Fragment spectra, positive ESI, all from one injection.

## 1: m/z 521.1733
• 70.029 — 9 <C3H4NO+>;
• 84.044 — 68 <C4H6NO+>;
• 102.055 — 43 <C4H8NO2+>;
• 130.050 — 32 <C5H8NO3+>;
• 148.060 — 18;
• 182.045 — 19 <C8H8NO4+>;
• 199.071 — 13 <C8H11N2O4+>;
• 213.087 — 8 <C9H13N2O4+>;
• 217.082 — 51 <C8H13N2O5+>;
• 241.082 — 45 <C10H13N2O5+>;
• 245.077 — 63 <C9H13N2O6+>;
• 259.092 — 100 <C10H15N2O6+>;
• 277.103 — 53 <C10H17N2O7+>;
• 346.124 — 7 <C13H20N3O8+ (loss of C6H9NO5)>;
• 356.109 — 10 <C14H18N3O8+ (loss of C5H11NO5)>;
• 374.119 — 65 <C14H20N3O9+ (loss of C5H9NO4)>;
• 503.162 — 16 <C19H27N4O12+ (loss of H2O)>;
• 521.173 — 89 <precursor>
Which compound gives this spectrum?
Ion C19H29N4O13+, likely [M+H]+ of C19H28N4O13; structure open. Confidence 0.99. tR 1.6 min.

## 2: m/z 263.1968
• 70.065 — 11 <C4H8N+ (loss of C8H19NO4)>;
• 84.081 — 2;
• 86.096 — 100 <C5H12N+ (loss of C7H15NO4)>;
• 132.102 — 78 <C6H14NO2+ (loss of C6H13NO2)>;
• 157.133 — 9 <C8H17N2O+ (loss of C4H10O3)>;
• 244.166 — 5
Best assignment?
Ion formula C12H27N2O4+; adduct and structure open. Likely class: Carboxylic acids and derivatives. Confidence 1.00. tR 1.6 min.

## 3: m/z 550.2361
• 72.081 — 60 <C4H10N+>;
• 106.050 — 9 <C3H8NO3+>;
• 129.066 — 15 <C5H9N2O2+>;
• 145.097 — 9 <C6H13N2O2+>;
• 148.077 — 11;
• 148.083 — 15;
• 171.076 — 26 <C7H11N2O3+>;
• 189.087 — 18 <C7H13N2O4+>;
• 201.123 — 11 <C9H17N2O3+>;
• 217.082 — 100 <C8H13N2O5+>;
• 229.118 — 32 <C10H17N2O4+>;
• 235.092 — 19 <C8H15N2O6+>;
• 316.150 — 66 <C13H22N3O6+>;
• 334.161 — 22 <C13H24N3O7+>;
• 417.198 — 12 <C17H29N4O8+ (loss of C4H7NO4)>;
• 445.193 — 84 <C18H29N4O9+ (loss of C3H7NO3)>;
• 532.225 — 18 <C21H34N5O11+ (loss of H2O)>;
• 550.236 — 55 <precursor>
Annotation?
Ion C21H36N5O12+, likely [M+H]+ of C21H35N5O12; structure open. Likely class: Carboxylic acids and derivatives. Confidence 0.99. tR 1.6 min.
Possible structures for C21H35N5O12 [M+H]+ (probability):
- CC(C)C(NC(=O)C(CC(=O)O)NC(=O)C(N)C(C)O)C(=O)NC(CCC(=O)O)C(=O)NC(CO)C(=O)O (in silico): 11%
- something else: 89%

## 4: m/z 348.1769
• 84.044 — 22 <C4H6NO+>;
• 86.096 — 100 <C5H12N+>;
• 106.050 — 29 <C3H8NO3+>;
• 120.065 — 10 <C4H10NO3+>;
• 132.102 — 16 <C6H14NO2+>;
• 144.065 — 14 <C6H10NO3+>;
• 148.079 — 13;
• 197.128 — 32 <C10H17N2O2+ (loss of C4H9NO5)>;
• 215.139 — 45 <C10H19N2O3+ (loss of C4H7NO4)>;
• 217.082 — 33 <C8H13N2O5+ (loss of C6H13NO2)>;
• 225.123 — 12 <C11H17N2O3+ (loss of C3H9NO4)>;
• 229.118 — 11 <C10H17N2O4+ (loss of C4H9NO3)>;
• 235.092 — 49 <C8H15N2O6+ (loss of C6H11NO)>;
• 236.951 — 12;
• 243.134 — 14 <C11H19N2O4+ (loss of C3H7NO3)>;
• 312.156 — 14 <C14H22N3O5+ (loss of 2 H2O)>;
• 330.166 — 15 <C14H24N3O6+ (loss of H2O)>;
• 348.177 — 24 <precursor>
Best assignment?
Ion C14H26N3O7+, likely [M+H]+ of C14H25N3O7; structure open. Confidence 1.00. tR 1.6 min.
Possible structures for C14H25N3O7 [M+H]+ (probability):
- Ile-Glu-Ser, CCC(C)C(N)C(=O)NC(CCC(=O)O)C(=O)NC(CO)C(=O)O: 16%
- Leu-Glu-Ser, CC(C)CC(N)C(=O)NC(CCC(=O)O)C(=O)NC(CO)C(=O)O: 5%
- something else: 79%

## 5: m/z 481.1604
• 127.087 — 9 <C6H11N2O+>;
• 134.045 — 6 <C4H8NO4+>;
• 138.055 — 100 <C7H8NO2+>;
• 148.072 — 6;
• 148.077 — 8;
• 148.083 — 9;
• 148.088 — 6;
• 148.093 — 5;
• 155.081 — 17 <C7H11N2O2+>;
• 202.053 — 31 <C8H12NO3S+>;
• 219.080 — 69;
• 245.077 — 21 <C9H13N2O6+>;
• 263.087 — 15 <C9H15N2O7+>;
• 284.124 — 8 <C12H18N3O5+ (loss of C5H11NO5S)>;
• 348.122 — 31 <C13H22N3O6S+ (loss of C4H7NO4)>;
• 410.123 — 10 <C14H24N3O9S+ (loss of C3H5NO)>;
• 417.162 — 17 <C16H25N4O9+ (loss of CH4OS)>;
• 481.160 — 64 <precursor>
Annotation?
Ion C17H29N4O10S+, likely [M+H]+ of C17H28N4O10S; structure open. Likely class: Polypeptides. Confidence 0.99. tR 1.6 min.
Possible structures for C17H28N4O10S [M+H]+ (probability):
- CC(N)C(=O)NC(CCS(C)=O)C(=O)NC(CCC(=O)O)C(=O)NC(CC(=O)O)C(=O)O (in silico): 13%
- something else: 87%

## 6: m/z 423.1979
• 84.044 — 10 <C4H6NO+>;
• 86.096 — 13 <C5H12N+>;
• 97.028 — 24 <C5H5O2+>;
• 130.050 — 38 <C5H8NO3+>;
• 132.102 — 7 <C6H14NO2+>;
• 142.050 — 6 <C6H8NO3+>;
• 148.070 — 6;
• 148.075 — 7;
• 148.080 — 10;
• 148.085 — 8;
• 192.065 — 6 <C10H10NO3+>;
• 226.071 — 20 <C10H12NO5+ (loss of C7H19NO5)>;
• 238.071 — 48;
• 256.081 — 32;
• 274.092 — 100 <C11H16NO7+ (loss of C6H15NO3)>;
• 339.155 — 19 <C16H23N2O6+ (loss of CH8O4)>;
• 369.165 — 6 <C17H25N2O7+ (loss of 3 H2O)>;
• 387.177 — 12 <C17H27N2O8+ (loss of 2 H2O)>
What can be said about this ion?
Ion C17H31N2O10+, likely [M+H]+ of C17H30N2O10; structure open. Likely class: Carboxylic acids and derivatives. Confidence 0.98. tR 1.7 min.

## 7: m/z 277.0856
• 56.049 — 12 <C3H6N+>;
• 74.024 — 5 <C2H4NO2+>;
• 75.026 — 2;
• 84.044 — 56 <C4H6NO+ (loss of C6H11NO4S)>;
• 86.096 — 2;
• 88.039 — 2;
• 102.055 — 4;
• 130.050 — 20 <C5H8NO3+ (loss of C5H9NO2S)>;
• 139.087 — 3;
• 166.053 — 15 <C5H12NO3S+ (loss of C5H5NO2)>;
• 167.082 — 14 <C8H11N2O2+ (loss of C2H6O3S)>;
• 195.076 — 24 <C9H11N2O3+ (loss of CH6O2S)>;
• 213.087 — 100 <C9H13N2O4+ (loss of CH4OS)>;
• 231.142 — 7;
• 259.075 — 13 <C10H15N2O4S+ (loss of H2O)>;
• 259.137 — 7;
• 277.085 — 12 <precursor>
Identity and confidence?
Ion formula C10H17N2O5S+; adduct and structure open. Likely class: Carboxylic acids and derivatives. Confidence 1.00. tR 1.8 min.

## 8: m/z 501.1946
• 84.044 — 54 <C4H6NO+>;
• 101.071 — 30 <C4H9N2O+>;
• 133.061 — 13 <C4H9N2O3+>;
• 148.076 — 16;
• 148.082 — 20;
• 148.087 — 13;
• 195.076 — 11 <C9H11N2O3+>;
• 213.087 — 12 <C9H13N2O4+>;
• 226.082 — 11 <C9H12N3O4+>;
• 227.066 — 23 <C9H11N2O5+>;
• 241.082 — 39 <C10H13N2O5+>;
• 243.109 — 20 <C9H15N4O4+>;
• 244.093 — 39 <C9H14N3O5+>;
• 261.119 — 28 <C9H17N4O5+>;
• 341.146 — 12 <C14H21N4O6+ (loss of C5H8N2O4)>;
• 369.141 — 100 <C15H21N4O7+ (loss of C4H8N2O3)>;
• 484.168 — 14 <C19H26N5O10+ (loss of NH3)>;
• 501.194 — 13 <precursor>
What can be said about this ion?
Ion C19H29N6O10+, likely [M+H]+ of C19H28N6O10; structure open. Likely class: Polypeptides. Confidence 0.98. tR 1.8 min.

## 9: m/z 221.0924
• 94.065 — 3;
• 95.049 — 2;
• 103.054 — 5 <C8H7+ (loss of C3H6N2O3)>;
• 104.049 — 6 <C7H6N+ (loss of C4H7NO3)>;
• 130.065 — 100 <C9H8N+ (loss of C2H5NO3)>;
• 132.044 — 48 <C8H6NO+ (loss of C3H7NO2)>;
• 148.076 — 3;
• 157.076 — 38 <C10H9N2+ (loss of CH2O2 + H2O)>;
• 158.060 — 63 <C10H8NO+ (loss of CH5NO2)>;
• 175.087 — 82 <C10H11N2O+ (loss of CH2O2)>;
• 186.055 — 3;
• 203.082 — 24 <C11H11N2O2+ (loss of H2O)>;
• 204.066 — 4;
• 221.092 — 19 <precursor>
Annotation?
Ion C11H13N2O3+, likely [M+H]+ of C11H12N2O3; structure open. Likely class: Indoles and derivatives. Confidence 0.99. tR 1.9 min.
Possible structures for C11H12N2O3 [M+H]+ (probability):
- Oxindolylalanine, NC(CC1C(=O)Nc2ccccc21)C(=O)O: 39%
- 2-amino-3-(3-hydroxyindol-3-yl)propanoic acid, NC(CC1(O)C=Nc2ccccc21)C(=O)O: 5%
- 2-(3-amino-2-oxo-3,4-dihydro-1H-quinolin-4-yl)acetic acid, NC1C(=O)Nc2ccccc2C1CC(=O)O: 4%
- NC1CC2(O)C(O)c3ccccc3N2C1=O (in silico): 3%
- something else: 49%

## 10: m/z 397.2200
• 75.055 — 3;
• 83.060 — 4 <C4H7N2+>;
• 86.096 — 14 <C5H12N+>;
• 93.045 — 5 <C5H5N2+>;
• 110.071 — 100 <C5H8N3+>;
• 138.066 — 4 <C6H8N3O+>;
• 143.118 — 12 <C7H15N2O+>;
• 148.076 — 3;
• 148.082 — 4;
• 156.077 — 3;
• 209.103 — 14 <C9H13N4O2+ (loss of C8H16N2O3)>;
• 227.114 — 58 <C9H15N4O3+ (loss of C8H14N2O2)>;
• 245.140 — 3;
• 290.161 — 17 <C14H20N5O2+ (loss of C3H9NO3)>;
• 308.172 — 25 <C14H22N5O3+ (loss of C3H7NO2)>;
• 362.182 — 6 <C17H24N5O4+ (loss of H2O + NH3)>;
• 379.209 — 6 <C17H27N6O4+ (loss of H2O)>;
• 397.220 — 76 <precursor>
What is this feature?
Ion C17H29N6O5+, likely [M+H]+ of C17H28N6O5; structure open. Confidence 1.00. tR 1.9 min.
Possible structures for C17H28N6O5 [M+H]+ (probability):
- CC(C)CC(NC(=O)CN)C(=O)NC(Cc1cnc[nH]1)C(=O)NC(C)C(=O)O (in silico): 12%
- CCC(C)C(NC(=O)CN)C(=O)NC(Cc1cnc[nH]1)C(=O)NC(C)C(=O)O (in silico): 10%
- something else: 78%

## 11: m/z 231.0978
• 56.049 — 30 <C3H6N+ (loss of C6H9NO5)>;
• 70.065 — 2;
• 74.060 — 42 <C3H8NO+ (loss of C6H7NO4)>;
• 84.044 — 100 <C4H6NO+ (loss of C5H9NO4)>;
• 102.055 — 28 <C4H8NO2+ (loss of C5H7NO3)>;
• 112.076 — 4 <C6H10NO+ (loss of C3H5NO4)>;
• 120.065 — 99 <C4H10NO3+ (loss of C5H5NO2)>;
• 130.050 — 11 <C5H8NO3+ (loss of C4H7NO2)>;
• 140.071 — 21 <C7H10NO2+ (loss of C2H5NO3)>;
• 142.123 — 2;
• 167.081 — 4;
• 169.061 — 4;
• 185.092 — 11 <C8H13N2O3+ (loss of CH2O2)>;
• 213.087 — 22 <C9H13N2O4+ (loss of H2O)>;
• 231.098 — 12 <precursor>
Which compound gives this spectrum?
Ion formula C9H15N2O5+; adduct and structure open. Confidence 1.00. tR 1.9 min.

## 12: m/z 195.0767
• 70.065 — 43 <C4H8N+ (loss of C5H3NO3)>;
• 125.071 — 100 <C6H9N2O+ (loss of C3H2O2)>;
• 153.066 — 13 <C7H9N2O2+ (loss of C2H2O)>;
• 195.076 — 43 <precursor>
What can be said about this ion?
Ion formula C9H11N2O3+; adduct and structure open. Confidence 1.00. tR 2.0 min.

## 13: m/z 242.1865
• 67.054 — 4 <C5H7+ (loss of C7H17N3O2)>;
• 69.070 — 4 <C5H9+ (loss of C7H15N3O2)>;
• 84.044 — 2;
• 84.081 — 28 <C5H10N+ (loss of C7H14N2O2)>;
• 85.040 — 12 <C3H5N2O+ (loss of C9H19NO)>;
• 86.096 — 19 <C5H12N+ (loss of C7H12N2O2)>;
• 96.081 — 3;
• 112.076 — 10 <C6H10NO+ (loss of C6H14N2O)>;
• 113.035 — 8 <C4H5N2O2+ (loss of C8H19N)>;
• 113.107 — 15 <C6H13N2+ (loss of C6H11NO2)>;
• 129.102 — 5 <C6H13N2O+ (loss of C6H11NO)>;
• 141.102 — 28 <C7H13N2O+ (loss of C5H11NO)>;
• 152.143 — 8 <C10H18N+ (loss of C2H6N2O2)>;
• 169.097 — 5 <C8H13N2O2+ (loss of C4H11N)>;
• 197.165 — 21 <C11H21N2O+ (loss of CH3NO)>;
• 225.160 — 100 <C12H21N2O2+ (loss of NH3)>;
• 242.186 — 83 <precursor>
Identity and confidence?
Ion C12H24N3O2+, likely [M+H]+ of C12H23N3O2; structure open. Confidence 0.74. tR 2.0 min.
Possible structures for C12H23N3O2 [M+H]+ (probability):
- 3-(4-aminobutyl)-6-(2-methylpropyl)piperazine-2,5-dione, CC(C)CC1NC(=O)C(CCCCN)NC1=O: 40%
- 3-(4-aminobutyl)-6-[(2S)-butan-2-yl]piperazine-2,5-dione, CCC(C)C1NC(=O)C(CCCCN)NC1=O (in silico): 10%
- something else: 50%

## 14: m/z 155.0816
• 55.054 — 1;
• 58.029 — 2 <C2H4NO+ (loss of C5H7NO)>;
• 70.065 — 60 <C4H8N+ (loss of C3H3NO2)>;
• 82.065 — 21 <C5H8N+ (loss of C2H3NO2)>;
• 84.044 — 1;
• 85.040 — 3 <C3H5N2O+ (loss of C4H6O)>;
• 99.092 — 7 <C5H11N2+ (loss of C2O2)>;
• 110.060 — 1;
• 127.087 — 18 <C6H11N2O+ (loss of CO)>;
• 155.081 — 100 <precursor>
Identity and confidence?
Ion formula C7H11N2O2+; adduct and structure open. Likely class: Carboxylic acids and derivatives. Possibly formed in the source. Confidence 1.00. tR 2.1 min.

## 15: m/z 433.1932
• 84.044 — 4 <C4H6NO+>;
• 86.096 — 100 <C5H12N+>;
• 120.081 — 4 <C8H10N+>;
• 127.050 — 13 <C5H7N2O2+>;
• 148.060 — 19;
• 166.086 — 4;
• 173.056 — 7 <C6H9N2O4+>;
• 183.113 — 4;
• 187.108 — 6 <C8H15N2O3+>;
• 201.087 — 5 <C8H13N2O4+>;
• 201.123 — 4;
• 240.134 — 9 <C11H18N3O3+ (loss of C6H11NO6)>;
• 258.145 — 7 <C11H20N3O4+ (loss of C6H9NO5)>;
• 261.145 — 45 <C11H21N2O5+ (loss of C6H8N2O4)>;
• 286.140 — 26 <C12H20N3O5+ (loss of C5H9NO4)>;
• 369.177 — 6 <C16H25N4O6+ (loss of CH2O2 + H2O)>;
• 415.183 — 13 <C17H27N4O8+ (loss of H2O)>;
• 433.193 — 5 <precursor>
What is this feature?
Ion C17H29N4O9+, likely [M+H]+ of C17H28N4O9; structure open. Likely class: Polypeptides. Confidence 0.96. tR 2.2 min.
Possible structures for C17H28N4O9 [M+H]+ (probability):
- CC(C)CC(NC(=O)C(CC(=O)O)NC(=O)CN)C(=O)NC(CCC(=O)O)C(=O)O (in silico): 19%
- something else: 81%

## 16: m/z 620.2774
• 84.044 — 21 <C4H6NO+>;
• 86.096 — 24 <C5H12N+>;
• 102.055 — 18 <C4H8NO2+>;
• 130.050 — 10 <C5H8NO3+>;
• 148.060 — 24;
• 197.128 — 26 <C10H17N2O2+>;
• 213.087 — 10 <C9H13N2O4+>;
• 215.139 — 11 <C10H19N2O3+>;
• 231.098 — 13 <C9H15N2O5+>;
• 241.082 — 25 <C10H13N2O5+>;
• 259.092 — 37 <C10H15N2O6+>;
• 277.103 — 12 <C10H17N2O7+>;
• 326.171 — 23 <C15H24N3O5+>;
• 388.135 — 14 <C15H22N3O9+>;
• 406.146 — 19 <C15H24N3O10+>;
• 473.224 — 34 <C20H33N4O9+ (loss of C5H9NO4)>;
• 602.267 — 12 <C25H40N5O12+ (loss of H2O)>;
• 620.277 — 100 <precursor>
What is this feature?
Ion C25H42N5O13+, likely [M+H]+ of C25H41N5O13; structure open. Likely class: Polypeptides. Confidence 0.96. tR 2.2 min.

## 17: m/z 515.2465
• 70.065 — 24 <C4H8N+>;
• 72.081 — 3;
• 127.087 — 5 <C6H11N2O+>;
• 141.102 — 3;
• 155.081 — 10 <C7H11N2O2+>;
• 186.124 — 7 <C8H16N3O2+>;
• 205.082 — 4 <C7H13N2O5+>;
• 214.118 — 2;
• 302.135 — 100 <C12H20N3O6+>;
• 515.246 — 4 <precursor>
What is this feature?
Ion C21H35N6O9+, likely [M+H]+ of C21H34N6O9; structure open. Likely class: Carboxylic acids and derivatives. Confidence 0.98. tR 2.3 min.
Possible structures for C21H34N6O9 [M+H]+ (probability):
- CC(C)C(NC(=O)C(N)CC(N)=O)C(=O)N1CCCC1C(=O)NCC(=O)NC(CCC(=O)O)C(=O)O (in silico): 21%
- something else: 79%

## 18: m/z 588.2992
• 115.050 — 12 <C4H7N2O2+>;
• 157.061 — 11 <C6H9N2O3+>;
• 185.056 — 11 <C7H9N2O4+>;
• 187.108 — 78 <C8H15N2O3+>;
• 198.087 — 9 <C8H12N3O3+>;
• 202.082 — 36 <C7H12N3O4+>;
• 257.125 — 6 <C10H17N4O4+>;
• 259.104 — 6 <C9H15N4O5+>;
• 268.093 — 16 <C11H14N3O5+>;
• 275.135 — 6 <C10H19N4O5+>;
• 285.119 — 97 <C11H17N4O5+>;
• 303.130 — 52 <C11H19N4O6+>;
• 356.193 — 11 <C15H26N5O5+>;
• 366.178 — 10 <C16H24N5O5+>;
• 374.204 — 11 <C15H28N5O6+>;
• 384.188 — 96 <C16H26N5O6+>;
• 402.199 — 100 <C16H28N5O7+ (loss of C8H14N2O3)>;
• 588.298 — 12 <precursor>
What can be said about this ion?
Ion C24H42N7O10+, likely [M+H]+ of C24H41N7O10; structure open. Confidence 0.95. tR 2.4 min.

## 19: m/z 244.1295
• 70.065 — 100 <C4H8N+ (loss of C6H10N2O4)>;
• 84.044 — 9 <C4H6NO+ (loss of C6H12N2O3)>;
• 101.071 — 2;
• 130.050 — 19 <C5H8NO3+ (loss of C5H10N2O)>;
• 147.076 — 44 <C5H11N2O3+ (loss of C5H7NO)>;
• 227.103 — 9 <C10H15N2O4+ (loss of NH3)>;
• 244.129 — 48 <precursor>
Best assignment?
Ion formula C10H18N3O4+; adduct and structure open. Likely class: Carboxylic acids and derivatives. Possibly formed in the source. Confidence 1.00. tR 2.6 min.

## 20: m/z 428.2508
• 70.065 — 35 <C4H8N+>;
• 71.068 — 9;
• 84.044 — 3;
• 86.096 — 9 <C5H12N+>;
• 87.100 — 2;
• 130.050 — 12 <C5H8NO3+>;
• 131.053 — 3;
• 147.076 — 27 <C5H11N2O3+>;
• 148.080 — 9;
• 157.133 — 5 <C8H17N2O+>;
• 158.137 — 4;
• 227.103 — 6 <C10H15N2O4+>;
• 228.106 — 5;
• 244.129 — 100 <C10H18N3O4+ (loss of C9H16N2O2)>;
• 245.133 — 96
Best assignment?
Ion C19H34N5O6+, likely [M+H]+ of C19H33N5O6; structure open. Likely class: Polypeptides. Confidence 1.00. tR 2.7 min.
Possible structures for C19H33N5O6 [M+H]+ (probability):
- CCC(C)C(NC(=O)C(C)N)C(=O)N1CCCC1C(=O)NC(CCC(N)=O)C(=O)O (in silico): 7%
- CC(C)CC(NC(=O)C(C)N)C(=O)N1CCCC1C(=O)NC(CCC(N)=O)C(=O)O (in silico): 6%
- something else: 87%

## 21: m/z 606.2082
• 84.044 — 12 <C4H6NO+>;
• 102.055 — 6 <C4H8NO2+>;
• 139.087 — 5 <C7H11N2O+>;
• 148.060 — 10;
• 167.082 — 32 <C8H11N2O2+>;
• 178.050 — 7 <C9H8NO3+>;
• 195.076 — 31 <C9H11N2O3+>;
• 219.098 — 9 <C8H15N2O5+>;
• 259.075 — 59;
• 324.119 — 21 <C14H18N3O6+>;
• 330.130 — 7 <C13H20N3O7+>;
• 348.140 — 10 <C13H22N3O8+>;
• 360.122 — 5;
• 388.117 — 66 <C15H22N3O7S+>;
• 395.156 — 13 <C17H23N4O7+>;
• 459.155 — 100 <C18H27N4O8S+ (loss of C5H9NO4)>;
• 588.197 — 10 <C23H34N5O11S+ (loss of H2O)>;
• 606.208 — 23 <precursor>
What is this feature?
Ion C23H36N5O12S+, likely [M+H]+ of C23H35N5O12S; structure open. Likely class: Polypeptides. Confidence 0.90. tR 2.9 min.
Possible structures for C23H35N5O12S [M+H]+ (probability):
- CC(NC(=O)C(CCC(=O)O)NC(=O)C(CCS(C)=O)NC(=O)C1CCC(=O)N1)C(=O)NC(CCC(=O)O)C(=O)O (in silico): 21%
- something else: 79%

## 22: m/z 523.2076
• 74.060 — 10 <C3H8NO+>;
• 84.044 — 6 <C4H6NO+>;
• 86.096 — 10 <C5H12N+>;
• 167.081 — 8 <C8H11N2O2+>;
• 185.092 — 11 <C8H13N2O3+>;
• 195.076 — 7 <C9H11N2O3+>;
• 249.090 — 20;
• 259.075 — 14;
• 277.085 — 45;
• 328.114 — 9 <C13H18N3O7+ (loss of C7H17NO3S)>;
• 366.792 — 7;
• 386.156 — 12 <C16H24N3O8+ (loss of C4H11NO2S)>;
• 392.112 — 46 <C14H22N3O8S+ (loss of C6H13NO2)>;
• 459.209 — 7 <C19H31N4O9+ (loss of CH4OS)>;
• 477.201 — 8 <C19H33N4O8S+ (loss of CH2O2)>;
• 494.779 — 6;
• 505.196 — 13 <C20H33N4O9S+ (loss of H2O)>;
• 523.207 — 100 <precursor>
Best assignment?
Ion C20H35N4O10S+, likely [M+H]+ of C20H34N4O10S; structure open. Likely class: Polypeptides. Confidence 0.99. tR 3.1 min.

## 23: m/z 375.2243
• 69.070 — 5 <C5H9+>;
• 72.081 — 100 <C4H10N+>;
• 86.096 — 57 <C5H12N+>;
• 106.050 — 3;
• 129.102 — 25 <C6H13N2O+>;
• 143.118 — 8 <C7H15N2O+>;
• 148.076 — 2;
• 148.081 — 3;
• 157.097 — 18 <C7H13N2O2+>;
• 171.113 — 31 <C8H15N2O2+>;
• 187.108 — 4;
• 205.118 — 34 <C8H17N2O4+ (loss of C8H14N2O2)>;
• 225.160 — 21 <C12H21N2O2+ (loss of C4H10N2O4)>;
• 244.129 — 6 <C10H18N3O4+ (loss of C6H13NO2)>;
• 262.140 — 10 <C10H20N3O5+ (loss of C6H11NO)>;
• 270.181 — 40 <C13H24N3O3+ (loss of C3H7NO3)>;
• 357.213 — 4 <C16H29N4O5+ (loss of H2O)>;
• 375.224 — 19 <precursor>
Best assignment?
Ion formula C16H31N4O6+; adduct and structure open. Confidence 0.90. tR 3.1 min.

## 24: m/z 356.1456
• 70.065 — 100 <C4H8N+>;
• 84.044 — 53 <C4H6NO+>;
• 102.055 — 31 <C4H8NO2+>;
• 120.081 — 6 <C8H10N+>;
• 130.050 — 19 <C5H8NO3+>;
• 136.076 — 4;
• 148.060 — 70;
• 181.097 — 89 <C9H13N2O2+ (loss of C6H9NO5)>;
• 209.092 — 90 <C10H13N2O3+ (loss of C5H9NO4)>;
• 245.113 — 6 <C10H17N2O5+ (loss of C5H5NO2)>;
• 283.144 — 2;
• 338.135 — 10 <C15H20N3O6+ (loss of H2O)>;
• 356.145 — 6 <precursor>
What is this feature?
Ion C15H22N3O7+, likely [M+H]+ of C15H21N3O7; structure open. Likely class: Polypeptides. Confidence 0.93. tR 3.2 min.
Possible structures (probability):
- O=C(O)CCC(NC(=O)C1CCCN1C(=O)C1CCC(=O)N1)C(=O)O as [M+H]+ (in silico): 18%
- Glu-Pro-Glu, NC(CCC(=O)O)C(=O)N1CCCC1C(=O)NC(CCC(=O)O)C(=O)O as [M+H-H2O]+: 4%
- something else: 78%

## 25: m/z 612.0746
• 112.050 — 100 <C4H6N3O+>;
• 148.065 — 3;
• 148.070 — 3;
• 148.076 — 4;
• 148.081 — 5;
• 148.086 — 4;
• 162.066 — 29 <C8H8N3O+>;
• 176.995 — 5 <C5H6O5P+>;
• 178.061 — 18 <C8H8N3O2+>;
• 190.061 — 6;
• 227.066 — 6 <C9H11N2O5+>;
• 288.038 — 31 <C9H11N3O6P+>;
• 306.049 — 95 <C9H13N3O7P+>;
• 368.004 — 7;
• 386.015 — 55;
• 500.047 — 4 <C14H20N3O13P2+ (loss of C4H4N2O2)>;
• 594.064 — 25 <C18H22N5O14P2+ (loss of H2O)>;
• 612.074 — 81 <precursor>
What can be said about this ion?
Ion C18H24N5O15P2+, likely [M+H]+ of C18H23N5O15P2; structure open. Likely class: Pyrimidine nucleotides. Confidence 0.97. tR 3.2 min.
Possible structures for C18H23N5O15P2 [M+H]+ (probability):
- Nc1ccn(C2OC3COP(=O)(O)OC4C(COP(=O)(O)OC3C2O)OC(n2ccc(=O)[nH]c2=O)C4O)c(=O)n1: 11%
- Nc1ccn(C2OC(COP(=O)(O)OC3C(CO)OC(n4ccc(=O)[nH]c4=O)C3O)C3OP(=O)(O)OC32)c(=O)n1 (in silico): 6%
- something else: 83%

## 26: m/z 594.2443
• 86.096 — 11 <C5H12N+>;
• 127.087 — 9 <C6H11N2O+>;
• 132.102 — 13 <C6H14NO2+>;
• 138.055 — 96 <C7H8NO2+>;
• 155.081 — 17 <C7H11N2O2+>;
• 202.053 — 30 <C8H12NO3S+>;
• 219.080 — 49;
• 277.085 — 10;
• 284.124 — 12 <C12H18N3O5+>;
• 348.122 — 30 <C13H22N3O6S+>;
• 358.161 — 11 <C15H24N3O7+>;
• 376.171 — 25 <C15H26N3O8+>;
• 392.112 — 8 <C14H22N3O8S+>;
• 399.151 — 9 <C16H23N4O8+ (loss of C7H17NO3S)>;
• 463.149 — 45 <C17H27N4O9S+ (loss of C6H13NO2)>;
• 530.246 — 10 <C22H36N5O10+ (loss of CH4OS)>;
• 576.233 — 21 <C23H38N5O10S+ (loss of H2O)>;
• 594.244 — 100 <precursor>
What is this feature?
Ion C23H40N5O11S+, likely [M+H]+ of C23H39N5O11S; structure open. Confidence 0.94. tR 3.3 min.

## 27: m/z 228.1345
• 69.070 — 9 <C5H9+ (loss of C5H9N3O3)>;
• 73.040 — 5 <C2H5N2O+ (loss of C8H13NO2)>;
• 84.081 — 3;
• 85.040 — 28 <C3H5N2O+ (loss of C7H13NO2)>;
• 86.096 — 8 <C5H12N+ (loss of C5H6N2O3)>;
• 96.081 — 11 <C6H10N+ (loss of C4H8N2O3)>;
• 113.035 — 5 <C4H5N2O2+ (loss of C6H13NO)>;
• 113.107 — 24 <C6H13N2+ (loss of C4H5NO3)>;
• 124.076 — 2;
• 141.102 — 73 <C7H13N2O+ (loss of C3H5NO2)>;
• 169.097 — 16 <C8H13N2O2+ (loss of C2H5NO)>;
• 211.108 — 100 <C10H15N2O3+ (loss of NH3)>;
• 228.134 — 3 <precursor>
What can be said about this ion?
Ion C10H18N3O3+, likely [M+H]+ of C10H17N3O3; structure open. Likely class: Carboxylic acids and derivatives. Confidence 0.90. tR 3.4 min.
Possible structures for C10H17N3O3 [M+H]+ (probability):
- Cordycedipeptide A, CCC(C)C1NC(=O)C(CC(N)=O)NC1=O: 39%
- CC(C)CC1NC(=O)C(CC(N)=O)NC1=O: 20%
- something else: 41%

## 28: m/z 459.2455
• 70.065 — 32 <C4H8N+>;
• 84.044 — 2;
• 86.096 — 6 <C5H12N+>;
• 112.050 — 3;
• 197.128 — 2;
• 199.108 — 3;
• 215.139 — 11 <C10H19N2O3+>;
• 217.118 — 100 <C9H17N2O4+>;
• 243.134 — 2;
• 459.246 — 3 <precursor>
What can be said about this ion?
Ion formula C20H35N4O8+; adduct and structure open. Likely class: Polypeptides. Confidence 0.99. tR 3.5 min.

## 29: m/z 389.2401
• 70.065 — 7 <C4H8N+>;
• 72.081 — 100 <C4H10N+>;
• 74.060 — 3;
• 86.096 — 50 <C5H12N+>;
• 110.071 — 3;
• 120.065 — 9 <C4H10NO3+>;
• 129.102 — 22 <C6H13N2O+>;
• 143.118 — 4;
• 157.097 — 12 <C7H13N2O2+>;
• 171.113 — 36 <C8H15N2O2+>;
• 201.123 — 9 <C9H17N2O3+ (loss of C8H16N2O3)>;
• 219.134 — 25 <C9H19N2O4+ (loss of C8H14N2O2)>;
• 225.160 — 19 <C12H21N2O2+ (loss of C5H12N2O4)>;
• 258.145 — 11 <C11H20N3O4+ (loss of C6H13NO2)>;
• 270.181 — 48 <C13H24N3O3+ (loss of C4H9NO3)>;
• 276.155 — 8 <C11H22N3O5+ (loss of C6H11NO)>;
• 371.229 — 12 <C17H31N4O5+ (loss of H2O)>;
• 389.239 — 24 <precursor>
Best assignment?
Ion C17H33N4O6+, likely [M+H]+ of C17H32N4O6; structure open. Likely class: Polypeptides. Confidence 0.97. tR 3.5 min.
Possible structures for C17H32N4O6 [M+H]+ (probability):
- CCC(C)C(NC(=O)CN)C(=O)NC(C(=O)NC(C(=O)O)C(C)O)C(C)C (in silico): 13%
- something else: 87%

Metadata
Sample origin: Escherichia coli
Mass spectrometer: Orbitrap Fusion Lumos
Preparation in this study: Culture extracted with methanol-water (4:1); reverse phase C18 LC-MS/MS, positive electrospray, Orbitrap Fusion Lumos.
Sample metadata: genotype: expressing Bifidobacterium bile salt hydrolase; material: bacterial culture; treatment: untreated; strain: BL21(DE3); bile acid set: conjugated (TG); method: C18 reverse phase, positive ESI, Orbitrap Fusion Lumos; extract: methanol-water (4:1)
Project: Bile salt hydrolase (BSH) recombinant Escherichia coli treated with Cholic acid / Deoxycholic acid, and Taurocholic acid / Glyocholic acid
